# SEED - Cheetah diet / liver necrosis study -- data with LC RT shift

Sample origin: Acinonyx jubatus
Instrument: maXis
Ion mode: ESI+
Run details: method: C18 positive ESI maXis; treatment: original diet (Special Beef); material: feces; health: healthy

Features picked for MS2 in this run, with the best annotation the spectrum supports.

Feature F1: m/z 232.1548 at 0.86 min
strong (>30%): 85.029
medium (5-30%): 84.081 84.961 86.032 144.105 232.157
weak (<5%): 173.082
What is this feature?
The ion is C11H22NO4+.
Fragment ions: 84.081 = C5H10N+; 85.029 = C4H5O2+; 173.082 = C8H13O4+ loss of C3H9N; 232.157 = precursor

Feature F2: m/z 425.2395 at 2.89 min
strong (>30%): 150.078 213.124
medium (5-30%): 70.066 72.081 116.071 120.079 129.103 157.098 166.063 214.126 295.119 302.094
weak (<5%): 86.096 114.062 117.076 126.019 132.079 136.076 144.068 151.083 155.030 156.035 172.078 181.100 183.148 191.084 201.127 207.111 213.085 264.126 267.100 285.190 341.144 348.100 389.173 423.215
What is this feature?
The ion is C20H33N4O6+.
Fragment ions: 70.066 = C4H8N+; 72.081 = C4H10N+; 116.071 = C5H10NO2+; 129.103 = C6H13N2O+; 155.030 = C2H7N2O6+; 157.098 = C7H13N2O2+; 213.124 = C10H17N2O3+; 295.119 = C15H19O6+

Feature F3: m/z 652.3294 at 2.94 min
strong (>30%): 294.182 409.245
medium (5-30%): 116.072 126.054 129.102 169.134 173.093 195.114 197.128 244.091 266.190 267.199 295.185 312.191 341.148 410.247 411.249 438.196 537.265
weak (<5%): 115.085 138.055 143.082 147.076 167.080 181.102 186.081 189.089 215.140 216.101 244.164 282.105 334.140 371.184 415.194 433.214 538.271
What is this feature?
C29H46N7O10+; most likely C29H45N7O10 as [M+H]+. No structure assigned.
Fragment ions: 116.072 = C5H10NO2+; 138.055 = C7H8NO2+; 169.134 = C9H17N2O+; 173.093 = C7H13N2O3+; 189.089 = C8H9N6+; 195.114 = C10H15N2O2+; 197.128 = C8H15N5O+•; 216.101 = C9H10N7+; 266.190 = C19H24N+; 294.182 = C15H24N3O3+; 341.148 = C14H21N4O6+; 433.214 = C26H29N2O4+; 438.196 = C14H28N7O9+; 537.265 = C24H37N6O8+

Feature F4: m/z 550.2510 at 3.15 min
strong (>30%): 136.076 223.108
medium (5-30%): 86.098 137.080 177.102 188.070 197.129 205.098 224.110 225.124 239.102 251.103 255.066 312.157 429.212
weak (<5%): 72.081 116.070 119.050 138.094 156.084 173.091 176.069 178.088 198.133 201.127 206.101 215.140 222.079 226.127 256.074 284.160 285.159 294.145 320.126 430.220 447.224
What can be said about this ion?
C25H36N5O9+; most likely C25H35N5O9 as [M+H]+. No structure assigned. Class: Polypeptides.
Fragment ions: 86.098 = C5H12N+; 136.076 = C8H10NO+; 177.102 = C10H13N2O+; 197.129 = C10H17N2O2+; 205.098 = C11H13N2O2+; 223.108 = C11H15N2O3+; 225.124 = C11H17N2O3+; 251.103 = C12H15N2O4+; 312.157 = C14H22N3O5+
Possible structures for C25H35N5O9 [M+H]+ (probability): 12% CC(C)CC(NC(=O)C1CCC(=O)N1)C(=O)NC(CO)C(=O)NC(Cc1ccc(O)cc1)C(=O)NCC(=O)O (in silico); 4% CCC(C)C(NC(=O)C1CCC(=O)N1)C(=O)NC(CO)C(=O)NC(Cc1ccc(O)cc1)C(=O)NCC(=O)O (in silico); 84% something else

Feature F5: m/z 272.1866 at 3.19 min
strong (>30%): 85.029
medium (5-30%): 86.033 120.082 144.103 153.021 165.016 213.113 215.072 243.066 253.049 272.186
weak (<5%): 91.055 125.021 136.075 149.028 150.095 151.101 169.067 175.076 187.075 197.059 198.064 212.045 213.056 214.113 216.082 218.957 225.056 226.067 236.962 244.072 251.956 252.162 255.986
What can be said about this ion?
CAR 7:1, C14H25NO4, [M+H]+; acylcarnitine by its class-specific fragments.
Fragment ions: 85.029 = C4H5O2+; 120.082 = C8H10N+; 144.103 = C7H14NO2+; 213.113 = C11H17O4+ loss of C3H9N; 272.186 = precursor

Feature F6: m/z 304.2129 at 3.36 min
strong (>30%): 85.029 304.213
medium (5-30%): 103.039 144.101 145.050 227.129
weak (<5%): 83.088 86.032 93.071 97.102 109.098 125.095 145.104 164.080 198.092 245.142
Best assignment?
[M+H]+ of CAR 8:0;O, C15H29NO5 (rule-based lipid annotation).
Fragment ions: 85.029 = C4H5O2+; 97.102 = C7H13+; 103.039 = C4H7O3+; 145.050 = C6H9O4+; 227.129 = C12H19O4+ loss of C3H11NO; 304.213 = precursor

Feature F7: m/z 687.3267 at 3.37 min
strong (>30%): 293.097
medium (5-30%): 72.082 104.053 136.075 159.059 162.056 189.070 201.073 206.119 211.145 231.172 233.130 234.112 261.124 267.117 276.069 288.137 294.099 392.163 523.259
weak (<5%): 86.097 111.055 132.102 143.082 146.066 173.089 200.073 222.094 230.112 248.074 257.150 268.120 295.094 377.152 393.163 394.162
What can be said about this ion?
Unknown.

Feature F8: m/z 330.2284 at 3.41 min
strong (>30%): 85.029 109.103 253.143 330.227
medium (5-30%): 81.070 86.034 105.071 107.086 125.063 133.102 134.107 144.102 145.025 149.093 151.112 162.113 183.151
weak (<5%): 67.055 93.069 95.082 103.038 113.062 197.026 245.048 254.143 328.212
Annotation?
Lipid: CAR 10:1;O (C17H31NO5, [M+H]+).
Fragment ions: 67.055 = C5H7+; 81.070 = C6H9+; 85.029 = C4H5O2+; 105.071 = C8H9+; 107.086 = C8H11+; 109.103 = C8H13+; 133.102 = C10H13+; 144.102 = C7H14NO2+; 151.112 = C10H15O+; 162.113 = C7H16NO3+; 330.227 = precursor
